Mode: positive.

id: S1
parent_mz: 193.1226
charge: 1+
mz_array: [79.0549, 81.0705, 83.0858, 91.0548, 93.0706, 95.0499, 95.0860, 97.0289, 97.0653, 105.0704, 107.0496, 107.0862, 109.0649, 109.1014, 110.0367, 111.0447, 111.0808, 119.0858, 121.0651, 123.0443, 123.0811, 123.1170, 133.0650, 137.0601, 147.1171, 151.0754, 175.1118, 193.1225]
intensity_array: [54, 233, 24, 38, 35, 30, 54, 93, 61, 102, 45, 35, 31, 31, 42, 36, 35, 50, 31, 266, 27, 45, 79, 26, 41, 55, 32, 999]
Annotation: C12H17O2+; most likely C12H16O2 as [M+H]+. No structure assigned. (p = 0.83). Observed at 4.8 min.
Fragment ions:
- 193.1225 C12H17O2+ (precursor)
- 175.1118 C12H15O+ (loss of H2O)
- 151.0754 C9H11O2+ (loss of C3H6)
- 147.1171 C11H15+ (loss of CH2O2)
- 137.0601 C8H9O2+ (loss of C4H8)
- 133.0650 C9H9O+ (loss of C3H8O)
- 123.1170 C9H15+ (loss of C3H2O2)
- 123.0811 C8H11O+ (loss of C4H6O)
- 123.0443 C7H7O2+ (loss of C5H10)
- 121.0651 C8H9O+ (loss of C4H8O)
- 119.0858 C9H11+ (loss of C3H6O2)
- 111.0808 C7H11O+ (loss of C5H6O)
- 111.0447 C6H7O2+ (loss of C6H10)
- 110.0367 C6H6O2+•
- 109.1014 C8H13+ (loss of C4H4O2)
- 109.0649 C7H9O+ (loss of C5H8O)
- 107.0862 C8H11+ (loss of C4H6O2)
- 107.0496 C7H7O+ (loss of C5H10O)
- 105.0704 C8H9+ (loss of C4H8O2)
- 97.0653 C6H9O+ (loss of C6H8O)
- 97.0289 C5H5O2+ (loss of C7H12)
- 95.0860 C7H11+ (loss of C5H6O2)
- 95.0499 C6H7O+ (loss of C6H10O)
- 93.0706 C7H9+ (loss of C5H8O2)
- 91.0548 C7H7+ (loss of C5H10O2)
- 83.0858 C6H11+ (loss of C6H6O2)
- 81.0705 C6H9+ (loss of C6H8O2)
- 79.0549 C6H7+ (loss of C6H10O2)

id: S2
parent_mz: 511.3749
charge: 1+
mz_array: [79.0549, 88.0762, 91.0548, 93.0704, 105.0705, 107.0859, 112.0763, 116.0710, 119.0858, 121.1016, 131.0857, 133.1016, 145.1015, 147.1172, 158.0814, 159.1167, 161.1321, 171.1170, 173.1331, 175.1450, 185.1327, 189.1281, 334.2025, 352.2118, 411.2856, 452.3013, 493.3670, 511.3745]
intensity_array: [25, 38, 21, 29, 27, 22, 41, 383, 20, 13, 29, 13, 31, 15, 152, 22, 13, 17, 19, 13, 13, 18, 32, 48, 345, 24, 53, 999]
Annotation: Tentative composition C28H51N2O6+. (p = 0.67). Observed at 4.9 min.
Fragment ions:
- 511.3745 C28H51N2O6+ (precursor)
- 493.3670 C28H49N2O5+ (loss of H2O)
- 452.3013 C25H42NO6+ (loss of C3H9N)
- 411.2856 C22H39N2O5+ (loss of C6H12O)
- 352.2118 C19H30NO5+ (loss of C9H21NO)
- 189.1281 C13H17O+
- 173.1331 C13H17+
- 171.1170 C13H15+
- 159.1167 C12H15+
- 158.0814 C7H12NO3+
- 145.1015 C11H13+
- 131.0857 C10H11+
- 119.0858 C9H11+
- 116.0710 C5H10NO2+
- 112.0763 C6H10NO+
- 107.0859 C8H11+
- 105.0705 C8H9+
- 93.0704 C7H9+
- 91.0548 C7H7+
- 88.0762 C4H10NO+
- 79.0549 C6H7+

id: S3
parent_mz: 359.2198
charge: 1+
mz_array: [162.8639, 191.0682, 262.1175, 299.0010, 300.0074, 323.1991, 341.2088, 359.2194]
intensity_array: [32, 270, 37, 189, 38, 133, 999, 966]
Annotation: Ion formula C20H32NaO4+; adduct and structure open. (p = 0.94). Observed at 5.1 min.
Fragment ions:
- 359.2194 C20H32NaO4+ (precursor)
- 341.2088 C20H30NaO3+ (loss of H2O)
- 191.0682 C9H12NaO3+ (loss of C11H20O)

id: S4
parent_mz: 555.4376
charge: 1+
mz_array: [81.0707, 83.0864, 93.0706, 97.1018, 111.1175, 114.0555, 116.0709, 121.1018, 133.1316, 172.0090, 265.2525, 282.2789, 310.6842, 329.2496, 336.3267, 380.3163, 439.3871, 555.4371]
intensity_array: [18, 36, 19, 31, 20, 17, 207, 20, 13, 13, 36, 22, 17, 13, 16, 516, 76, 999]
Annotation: Ion formula C31H59N2O6+; adduct and structure open. Likely class: Carboxylic acids and derivatives. (p = 0.93). Observed at 5.2 min.
Fragment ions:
- 555.4371 C31H59N2O6+ (precursor)
- 380.3163 C23H42NO3+ (loss of C8H17NO3)
- 282.2789 C18H36NO+
- 265.2525 C18H33O+
- 116.0709 C5H10NO2+
- 97.1018 C7H13+
- 83.0864 C6H11+

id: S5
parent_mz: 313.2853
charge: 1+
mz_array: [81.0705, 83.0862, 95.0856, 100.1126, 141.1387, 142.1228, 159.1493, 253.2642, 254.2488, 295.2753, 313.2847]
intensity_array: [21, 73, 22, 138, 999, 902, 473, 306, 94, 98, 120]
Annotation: C18H37N2O2+; most likely C18H36N2O2 as [M+H]+. No structure assigned. (p = 0.95). Observed at 5.6 min.
Fragment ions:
- 313.2847 C18H37N2O2+ (precursor)
- 295.2753 C18H35N2O+ (loss of H2O)
- 254.2488 C16H32NO+ (loss of C2H5NO)
- 253.2642 C16H33N2+ (loss of C2H4O2)
- 159.1493 C8H19N2O+ (loss of C10H18O)
- 142.1228 C8H16NO+ (loss of C10H21NO)
- 141.1387 C8H17N2+ (loss of C10H20O2)
- 100.1126 C6H14N+
- 83.0862 C6H11+
Candidates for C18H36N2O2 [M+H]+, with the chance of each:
- CCCCCCCCCC(=O)NCCCCCCNC(C)=O (in silico), p=10%
- other, p=90%

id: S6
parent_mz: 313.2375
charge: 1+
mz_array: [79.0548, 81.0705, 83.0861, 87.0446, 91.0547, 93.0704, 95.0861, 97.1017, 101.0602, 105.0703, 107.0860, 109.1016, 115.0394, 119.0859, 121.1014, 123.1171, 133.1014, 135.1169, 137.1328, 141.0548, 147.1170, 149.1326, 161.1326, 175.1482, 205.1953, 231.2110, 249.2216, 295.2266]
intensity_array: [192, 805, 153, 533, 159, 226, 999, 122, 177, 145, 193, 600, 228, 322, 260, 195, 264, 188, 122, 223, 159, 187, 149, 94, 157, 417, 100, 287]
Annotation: Level 3: related to the [M+H]+ ion of Nephrosteranic acid, CCCCCCCCCCCC1OC(=O)C(C)C1C(=O)O, with +CH2 (+14.0157 Da). 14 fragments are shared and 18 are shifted. That gives C18H32O4 ([M+H]+). Treat the relationship as a lead only. Observed at 5.6 min.
Fragment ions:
- 295.2266 C18H31O3+ (loss of H2O)
- 249.2216 C17H29O+ (loss of CH2O2 + H2O)
- 231.2110 C17H27+ (loss of CH6O4)
- 161.1326 C12H17+ (loss of C6H16O4)
- 149.1326 C11H17+ (loss of C7H16O4)
- 147.1170 C11H15+ (loss of C7H18O4)
- 141.0548 C7H9O3+ (loss of C11H24O)
- 137.1328 C10H17+ (loss of C8H16O4)
- 135.1169 C10H15+ (loss of C8H18O4)
- 133.1014 C10H13+ (loss of C8H20O4)
- 123.1171 C9H15+ (loss of C9H18O4)
- 121.1014 C9H13+ (loss of C9H20O4)
- 119.0859 C9H11+ (loss of C9H22O4)
- 109.1016 C8H13+
- 107.0860 C8H11+
- 105.0703 C8H9+
- 97.1017 C7H13+
- 95.0861 C7H11+
- 93.0704 C7H9+
- 91.0547 C7H7+
- 83.0861 C6H11+
- 81.0705 C6H9+
- 79.0548 C6H7+

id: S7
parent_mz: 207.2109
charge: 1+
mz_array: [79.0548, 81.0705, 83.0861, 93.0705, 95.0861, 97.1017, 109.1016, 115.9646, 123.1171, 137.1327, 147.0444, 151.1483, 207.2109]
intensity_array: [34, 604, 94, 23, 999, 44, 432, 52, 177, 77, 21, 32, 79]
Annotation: Ion formula C15H27+; adduct and structure open. (p = 1.00). Observed at 5.8 min.
Fragment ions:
- 207.2109 C15H27+ (precursor)
- 137.1327 C10H17+ (loss of C5H10)
- 123.1171 C9H15+ (loss of C6H12)
- 109.1016 C8H13+ (loss of C7H14)
- 97.1017 C7H13+ (loss of C8H14)
- 95.0861 C7H11+ (loss of C8H16)
- 83.0861 C6H11+ (loss of C9H16)
- 81.0705 C6H9+ (loss of C9H18)

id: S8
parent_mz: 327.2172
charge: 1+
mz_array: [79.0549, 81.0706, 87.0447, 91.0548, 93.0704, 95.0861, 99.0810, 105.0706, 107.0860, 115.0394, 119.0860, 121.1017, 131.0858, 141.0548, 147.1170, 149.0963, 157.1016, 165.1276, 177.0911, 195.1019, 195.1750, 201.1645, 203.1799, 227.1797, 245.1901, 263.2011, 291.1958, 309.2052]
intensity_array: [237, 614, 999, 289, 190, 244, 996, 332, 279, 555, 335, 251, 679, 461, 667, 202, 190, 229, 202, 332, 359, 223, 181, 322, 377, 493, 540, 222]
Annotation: Tentative composition C18H31O5+. (p = 0.88). Observed at 5.8 min.
Fragment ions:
- 291.1958 C18H27O3+ (loss of 2 H2O)
- 263.2011 C17H27O2+ (loss of CH2O2 + H2O)
- 245.1901 C17H25O+ (loss of CH6O4)
- 227.1797 C17H23+ (loss of CH8O5)
- 203.1799 C15H23+ (loss of C3H8O5)
- 201.1645 C15H21+ (loss of C3H10O5)
- 195.1750 C13H23O+ (loss of C5H8O4)
- 195.1019 C11H15O3+ (loss of C7H16O2)
- 177.0911 C11H13O2+ (loss of C7H18O3)
- 165.1276 C11H17O+ (loss of C7H14O4)
- 157.1016 C12H13+ (loss of C6H18O5)
- 149.0963 C10H13O+ (loss of C8H18O4)
- 147.1170 C11H15+ (loss of C7H16O5)
- 141.0548 C7H9O3+ (loss of C11H22O2)
- 131.0858 C10H11+ (loss of C8H20O5)
- 121.1017 C9H13+
- 119.0860 C9H11+
- 115.0394 C5H7O3+
- 107.0860 C8H11+
- 105.0706 C8H9+
- 99.0810 C6H11O+
- 95.0861 C7H11+
- 93.0704 C7H9+
- 91.0548 C7H7+
- 87.0447 C4H7O2+
- 81.0706 C6H9+
- 79.0549 C6H7+

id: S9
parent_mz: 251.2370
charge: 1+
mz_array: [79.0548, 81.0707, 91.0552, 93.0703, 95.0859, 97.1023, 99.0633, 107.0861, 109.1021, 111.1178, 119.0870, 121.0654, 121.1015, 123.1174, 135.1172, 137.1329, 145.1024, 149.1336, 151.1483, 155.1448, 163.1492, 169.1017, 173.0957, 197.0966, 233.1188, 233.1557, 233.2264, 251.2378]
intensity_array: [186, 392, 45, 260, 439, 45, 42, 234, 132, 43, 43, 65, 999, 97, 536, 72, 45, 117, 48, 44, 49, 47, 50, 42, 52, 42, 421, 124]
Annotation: Ion formula C17H31O+; adduct and structure open. (p = 1.00). Observed at 6.1 min.
Fragment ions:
- 251.2378 C17H31O+ (precursor)
- 233.2264 C17H29+ (loss of H2O)
- 163.1492 C12H19+ (loss of C5H12O)
- 151.1483 C11H19+ (loss of C6H12O)
- 149.1336 C11H17+ (loss of C6H14O)
- 137.1329 C10H17+ (loss of C7H14O)
- 135.1172 C10H15+ (loss of C7H16O)
- 123.1174 C9H15+ (loss of C8H16O)
- 121.1015 C9H13+ (loss of C8H18O)
- 111.1178 C8H15+ (loss of C9H16O)
- 109.1021 C8H13+ (loss of C9H18O)
- 107.0861 C8H11+ (loss of C9H20O)
- 97.1023 C7H13+ (loss of C10H18O)
- 95.0859 C7H11+ (loss of C10H20O)
- 93.0703 C7H9+ (loss of C10H22O)
- 91.0552 C7H7+ (loss of C10H24O)
- 81.0707 C6H9+ (loss of C11H22O)
- 79.0548 C6H7+ (loss of C11H24O)

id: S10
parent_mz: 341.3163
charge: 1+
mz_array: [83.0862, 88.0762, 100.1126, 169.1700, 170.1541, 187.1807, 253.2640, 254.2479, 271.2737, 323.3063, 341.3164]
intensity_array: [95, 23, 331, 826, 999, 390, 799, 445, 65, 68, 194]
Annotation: C20H41N2O2+; most likely C20H40N2O2 as [M+H]+. No structure assigned. (p = 0.99). Observed at 6.3 min.
Fragment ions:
- 341.3164 C20H41N2O2+ (precursor)
- 323.3063 C20H39N2O+ (loss of H2O)
- 254.2479 C16H32NO+ (loss of C4H9NO)
- 253.2640 C16H33N2+ (loss of C4H8O2)
- 187.1807 C10H23N2O+ (loss of C10H18O)
- 170.1541 C10H20NO+ (loss of C10H21NO)
- 169.1700 C10H21N2+ (loss of C10H20O2)
- 100.1126 C6H14N+
- 83.0862 C6H11+

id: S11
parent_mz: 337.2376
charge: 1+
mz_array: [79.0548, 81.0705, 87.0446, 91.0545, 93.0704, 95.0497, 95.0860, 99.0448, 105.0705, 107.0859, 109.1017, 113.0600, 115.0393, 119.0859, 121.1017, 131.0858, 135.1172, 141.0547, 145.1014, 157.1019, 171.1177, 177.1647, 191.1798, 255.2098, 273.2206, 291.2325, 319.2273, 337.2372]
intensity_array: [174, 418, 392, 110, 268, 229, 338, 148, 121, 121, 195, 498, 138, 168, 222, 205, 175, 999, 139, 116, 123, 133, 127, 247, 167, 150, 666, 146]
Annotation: Ion formula C20H33O4+; adduct and structure open. (p = 0.99). Observed at 6.3 min.
Fragment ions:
- 337.2372 C20H33O4+ (precursor)
- 319.2273 C20H31O3+ (loss of H2O)
- 291.2325 C19H31O2+ (loss of CH2O2)
- 191.1798 C14H23+ (loss of C6H10O4)
- 177.1647 C13H21+ (loss of C7H12O4)
- 171.1177 C13H15+ (loss of C7H18O4)
- 157.1019 C12H13+ (loss of C8H20O4)
- 145.1014 C11H13+ (loss of C9H20O4)
- 141.0547 C7H9O3+ (loss of C13H24O)
- 135.1172 C10H15+
- 131.0858 C10H11+
- 121.1017 C9H13+
- 119.0859 C9H11+
- 115.0393 C5H7O3+
- 113.0600 C6H9O2+
- 109.1017 C8H13+
- 107.0859 C8H11+
- 105.0705 C8H9+
- 99.0448 C5H7O2+
- 95.0860 C7H11+
- 95.0497 C6H7O+
- 93.0704 C7H9+
- 91.0545 C7H7+
- 87.0446 C4H7O2+
- 81.0705 C6H9+
- 79.0548 C6H7+

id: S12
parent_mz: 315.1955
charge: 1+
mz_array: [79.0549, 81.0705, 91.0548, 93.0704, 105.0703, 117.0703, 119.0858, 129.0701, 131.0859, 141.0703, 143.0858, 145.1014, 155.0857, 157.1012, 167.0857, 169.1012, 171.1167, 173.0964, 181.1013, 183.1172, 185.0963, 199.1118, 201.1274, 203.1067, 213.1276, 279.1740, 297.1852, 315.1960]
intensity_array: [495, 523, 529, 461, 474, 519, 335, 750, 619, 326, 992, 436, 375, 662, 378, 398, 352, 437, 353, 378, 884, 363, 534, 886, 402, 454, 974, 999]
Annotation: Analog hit: a known compound | CCCCC=CC=CC1=C(C=CCCCCC(=O)O)CCC1=O | [M+H]+ | delta -2.0157 | -H2. 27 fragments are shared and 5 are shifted. Formula C20H26O3, [M+H]+. Treat the relationship as a lead only. Observed at 6.5 min.
Fragment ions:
- 315.1960 C20H27O3+ (precursor)
- 297.1852 C20H25O2+ (loss of H2O)
- 279.1740 C20H23O+ (loss of 2 H2O)
- 213.1276 C15H17O+ (loss of C5H10O2)
- 203.1067 C13H15O2+ (loss of C7H12O)
- 201.1274 C14H17O+ (loss of C6H10O2)
- 199.1118 C14H15O+ (loss of C6H12O2)
- 185.0963 C13H13O+ (loss of C7H14O2)
- 183.1172 C14H15+ (loss of C6H12O3)
- 181.1013 C14H13+ (loss of C6H14O3)
- 173.0964 C12H13O+ (loss of C8H14O2)
- 171.1167 C13H15+ (loss of C7H12O3)
- 169.1012 C13H13+ (loss of C7H14O3)
- 167.0857 C13H11+ (loss of C7H16O3)
- 157.1012 C12H13+ (loss of C8H14O3)
- 155.0857 C12H11+ (loss of C8H16O3)
- 145.1014 C11H13+ (loss of C9H14O3)
- 143.0858 C11H11+ (loss of C9H16O3)
- 141.0703 C11H9+ (loss of C9H18O3)
- 131.0859 C10H11+ (loss of C10H16O3)
- 129.0701 C10H9+ (loss of C10H18O3)
- 119.0858 C9H11+ (loss of C11H16O3)
- 117.0703 C9H9+ (loss of C11H18O3)
- 105.0703 C8H9+
- 93.0704 C7H9+
- 91.0548 C7H7+
- 81.0705 C6H9+
- 79.0549 C6H7+

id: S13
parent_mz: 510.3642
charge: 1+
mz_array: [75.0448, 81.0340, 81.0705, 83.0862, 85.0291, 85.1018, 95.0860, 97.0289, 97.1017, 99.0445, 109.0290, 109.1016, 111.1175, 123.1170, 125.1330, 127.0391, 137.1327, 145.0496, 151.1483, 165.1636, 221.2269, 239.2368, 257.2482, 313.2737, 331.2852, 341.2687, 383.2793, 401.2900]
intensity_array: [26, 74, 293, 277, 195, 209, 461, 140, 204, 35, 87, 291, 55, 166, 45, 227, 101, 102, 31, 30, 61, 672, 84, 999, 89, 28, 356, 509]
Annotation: C25H52NO9+; most likely C25H48O9 as [M+NH4]+. No structure assigned. (p = 0.99). Observed at 6.5 min.
Fragment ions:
- 401.2900 C22H41O6+ (loss of C3H11NO3)
- 383.2793 C22H39O5+ (loss of C3H13NO4)
- 331.2852 C19H39O4+ (loss of C6H13NO5)
- 313.2737 C19H37O3+ (loss of C6H15NO6)
- 257.2482 C16H33O2+
- 239.2368 C16H31O+
- 221.2269 C16H29+
- 145.0496 C6H9O4+
- 137.1327 C10H17+
- 127.0391 C6H7O3+
- 125.1330 C9H17+
- 123.1170 C9H15+
- 111.1175 C8H15+
- 109.1016 C8H13+
- 109.0290 C6H5O2+
- 97.1017 C7H13+
- 97.0289 C5H5O2+
- 95.0860 C7H11+
- 85.1018 C6H13+
- 85.0291 C4H5O2+
- 83.0862 C6H11+
- 81.0705 C6H9+
- 81.0340 C5H5O+
Candidates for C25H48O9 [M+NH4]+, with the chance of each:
- CCCCCCCCCCCCCCCC(=O)OCC1OC(OCC(O)CO)C(O)C(O)C1O, p=19%
- other, p=81%

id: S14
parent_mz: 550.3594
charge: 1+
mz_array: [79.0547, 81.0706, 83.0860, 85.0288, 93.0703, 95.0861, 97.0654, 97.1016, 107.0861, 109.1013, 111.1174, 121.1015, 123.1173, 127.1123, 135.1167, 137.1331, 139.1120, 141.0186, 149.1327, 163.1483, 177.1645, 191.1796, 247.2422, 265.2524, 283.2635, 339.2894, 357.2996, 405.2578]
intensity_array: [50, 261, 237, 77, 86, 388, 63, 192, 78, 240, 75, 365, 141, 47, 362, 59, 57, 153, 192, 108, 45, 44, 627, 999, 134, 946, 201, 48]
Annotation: C27H52NO10+; most likely C27H48O10 as [M+NH4]+. No structure assigned. (p = 0.99). Observed at 7.0 min.
Fragment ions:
- 357.2996 C21H41O4+ (loss of C6H11NO6)
- 339.2894 C21H39O3+
- 283.2635 C18H35O2+
- 265.2524 C18H33O+
- 247.2422 C18H31+
- 191.1796 C14H23+
- 177.1645 C13H21+
- 163.1483 C12H19+
- 149.1327 C11H17+
- 141.0186 C6H5O4+
- 139.1120 C9H15O+
- 137.1331 C10H17+
- 135.1167 C10H15+
- 127.1123 C8H15O+
- 123.1173 C9H15+
- 121.1015 C9H13+
- 111.1174 C8H15+
- 109.1013 C8H13+
- 107.0861 C8H11+
- 97.1016 C7H13+
- 97.0654 C6H9O+
- 95.0861 C7H11+
- 93.0703 C7H9+
- 85.0288 C4H5O2+
- 83.0860 C6H11+
- 81.0706 C6H9+
- 79.0547 C6H7+
Candidates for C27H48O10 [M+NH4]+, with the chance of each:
- CCCCCCCCC=CCCCCCCCC(=O)OCC(O)COC1OC(C(=O)O)C(O)C(O)C1O (in silico), p=6%
- CCCCCCCCC=CCCCCCCCC(=O)OCC(CO)OC1OC(C(=O)O)C(O)C(O)C1O (in silico), p=6%
- other, p=88%

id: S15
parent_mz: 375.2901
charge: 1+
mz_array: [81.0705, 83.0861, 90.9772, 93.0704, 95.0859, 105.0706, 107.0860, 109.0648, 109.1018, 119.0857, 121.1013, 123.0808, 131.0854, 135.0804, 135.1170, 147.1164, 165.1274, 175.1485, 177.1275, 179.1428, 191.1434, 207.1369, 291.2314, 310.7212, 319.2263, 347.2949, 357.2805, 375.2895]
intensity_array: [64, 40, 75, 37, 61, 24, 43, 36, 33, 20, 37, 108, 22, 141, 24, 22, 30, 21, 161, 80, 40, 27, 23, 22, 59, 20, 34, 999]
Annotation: Tentative composition C24H39O3+. (p = 0.87). Observed at 7.4 min.
Fragment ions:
- 375.2895 C24H39O3+ (precursor)
- 357.2805 C24H37O2+ (loss of H2O)
- 347.2949 C23H39O2+ (loss of CO)
- 319.2263 C20H31O3+ (loss of C4H8)
- 291.2314 C19H31O2+ (loss of C5H8O)
- 191.1434 C13H19O+ (loss of C11H20O2)
- 179.1428 C12H19O+ (loss of C12H20O2)
- 177.1275 C12H17O+ (loss of C12H22O2)
- 175.1485 C13H19+
- 165.1274 C11H17O+
- 147.1164 C11H15+
- 135.1170 C10H15+
- 135.0804 C9H11O+
- 131.0854 C10H11+
- 123.0808 C8H11O+
- 121.1013 C9H13+
- 119.0857 C9H11+
- 109.1018 C8H13+
- 109.0648 C7H9O+
- 107.0860 C8H11+
- 105.0706 C8H9+
- 95.0859 C7H11+
- 93.0704 C7H9+
- 83.0861 C6H11+
- 81.0705 C6H9+

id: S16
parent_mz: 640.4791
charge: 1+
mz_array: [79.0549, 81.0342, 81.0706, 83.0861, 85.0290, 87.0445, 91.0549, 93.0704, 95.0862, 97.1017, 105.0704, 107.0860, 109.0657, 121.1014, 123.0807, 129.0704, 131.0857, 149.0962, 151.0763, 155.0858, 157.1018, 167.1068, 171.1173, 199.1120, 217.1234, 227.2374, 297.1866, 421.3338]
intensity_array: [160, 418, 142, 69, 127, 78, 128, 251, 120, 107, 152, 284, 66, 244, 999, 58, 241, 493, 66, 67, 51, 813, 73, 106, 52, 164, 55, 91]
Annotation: C36H66NO8+; most likely C36H62O8 as [M+NH4]+. No structure assigned. This ion alone may not settle the call. (p = 0.91). Observed at 8.1 min.
Fragment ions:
- 421.3338 C26H45O4+
- 297.1866 C20H25O2+
- 227.2374 C15H31O+
- 217.1234 C14H17O2+
- 199.1120 C14H15O+
- 171.1173 C13H15+
- 167.1068 C10H15O2+
- 157.1018 C12H13+
- 155.0858 C12H11+
- 151.0763 C9H11O2+
- 149.0962 C10H13O+
- 131.0857 C10H11+
- 129.0704 C10H9+
- 123.0807 C8H11O+
- 121.1014 C9H13+
- 109.0657 C7H9O+
- 107.0860 C8H11+
- 105.0704 C8H9+
- 97.1017 C7H13+
- 95.0862 C7H11+
- 93.0704 C7H9+
- 91.0549 C7H7+
- 87.0445 C4H7O2+
- 85.0290 C4H5O2+
- 83.0861 C6H11+
- 81.0706 C6H9+
- 81.0342 C5H5O+
- 79.0549 C6H7+

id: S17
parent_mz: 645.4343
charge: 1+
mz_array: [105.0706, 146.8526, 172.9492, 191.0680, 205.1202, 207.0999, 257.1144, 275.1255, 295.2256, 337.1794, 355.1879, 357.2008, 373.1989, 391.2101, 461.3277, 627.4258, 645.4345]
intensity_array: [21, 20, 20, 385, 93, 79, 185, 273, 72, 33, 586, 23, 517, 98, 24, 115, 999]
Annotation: C36H62NaO8+; most likely C36H62O8 as [M+Na]+. No structure assigned. (p = 0.98). Observed at 8.1 min.
Fragment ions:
- 645.4345 C36H62NaO8+ (precursor)
- 627.4258 C36H60NaO7+ (loss of H2O)
- 461.3277 C28H45O5+ (loss of C8H17NaO3)
- 391.2101 C20H32NaO6+
- 373.1989 C20H30NaO5+
- 355.1879 C20H28NaO4+
- 295.2256 C16H32NaO3+
- 275.1255 C14H20NaO4+
- 257.1144 C14H18NaO3+
- 207.0999 C10H16NaO3+
- 205.1202 C11H18NaO2+
- 191.0680 C9H12NaO3+

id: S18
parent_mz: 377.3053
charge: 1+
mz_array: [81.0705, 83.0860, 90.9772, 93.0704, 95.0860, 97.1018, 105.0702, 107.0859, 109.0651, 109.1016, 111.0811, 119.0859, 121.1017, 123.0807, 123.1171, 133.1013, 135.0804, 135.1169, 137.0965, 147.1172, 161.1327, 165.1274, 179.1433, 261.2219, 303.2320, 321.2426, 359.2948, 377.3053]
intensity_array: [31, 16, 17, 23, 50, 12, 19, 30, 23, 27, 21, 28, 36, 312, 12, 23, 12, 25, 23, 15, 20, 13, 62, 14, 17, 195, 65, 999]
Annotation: Ion formula C24H41O3+; adduct and structure open. (p = 0.99). Observed at 8.1 min.
Fragment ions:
- 377.3053 C24H41O3+ (precursor)
- 359.2948 C24H39O2+ (loss of H2O)
- 321.2426 C20H33O3+ (loss of C4H8)
- 303.2320 C20H31O2+ (loss of C4H10O)
- 261.2219 C18H29O+ (loss of C6H12O2)
- 179.1433 C12H19O+ (loss of C12H22O2)
- 165.1274 C11H17O+
- 161.1327 C12H17+
- 147.1172 C11H15+
- 137.0965 C9H13O+
- 135.1169 C10H15+
- 133.1013 C10H13+
- 123.0807 C8H11O+
- 121.1017 C9H13+
- 119.0859 C9H11+
- 111.0811 C7H11O+
- 109.1016 C8H13+
- 109.0651 C7H9O+
- 107.0859 C8H11+
- 105.0702 C8H9+
- 95.0860 C7H11+
- 93.0704 C7H9+
- 83.0860 C6H11+
- 81.0705 C6H9+

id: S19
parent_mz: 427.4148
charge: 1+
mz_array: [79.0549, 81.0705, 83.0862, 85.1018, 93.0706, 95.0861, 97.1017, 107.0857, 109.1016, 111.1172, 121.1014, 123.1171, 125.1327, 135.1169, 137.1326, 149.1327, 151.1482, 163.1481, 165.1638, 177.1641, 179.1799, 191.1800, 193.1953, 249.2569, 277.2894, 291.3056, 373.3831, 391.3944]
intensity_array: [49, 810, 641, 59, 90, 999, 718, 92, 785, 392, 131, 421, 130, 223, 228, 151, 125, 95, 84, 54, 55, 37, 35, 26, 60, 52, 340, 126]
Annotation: Ion formula C27H55O3+; adduct and structure open. (p = 0.98). Observed at 9.5 min.
Fragment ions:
- 391.3944 C27H51O+ (loss of 2 H2O)
- 373.3831 C27H49+ (loss of 3 H2O)
- 179.1799 C13H23+
- 177.1641 C13H21+
- 165.1638 C12H21+
- 163.1481 C12H19+
- 151.1482 C11H19+
- 149.1327 C11H17+
- 137.1326 C10H17+
- 135.1169 C10H15+
- 125.1327 C9H17+
- 123.1171 C9H15+
- 121.1014 C9H13+
- 111.1172 C8H15+
- 109.1016 C8H13+
- 107.0857 C8H11+
- 97.1017 C7H13+
- 95.0861 C7H11+
- 93.0706 C7H9+
- 85.1018 C6H13+
- 83.0862 C6H11+
- 81.0705 C6H9+
- 79.0549 C6H7+

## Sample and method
Species: Stachytarpheta cayennensis
Acquired on: Q Exactive
Extract: methanol-water (4:1)
Latitude and longitude as deposited: 21.65 N, 158.07 W
Method: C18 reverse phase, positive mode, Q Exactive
Material: plant
Title: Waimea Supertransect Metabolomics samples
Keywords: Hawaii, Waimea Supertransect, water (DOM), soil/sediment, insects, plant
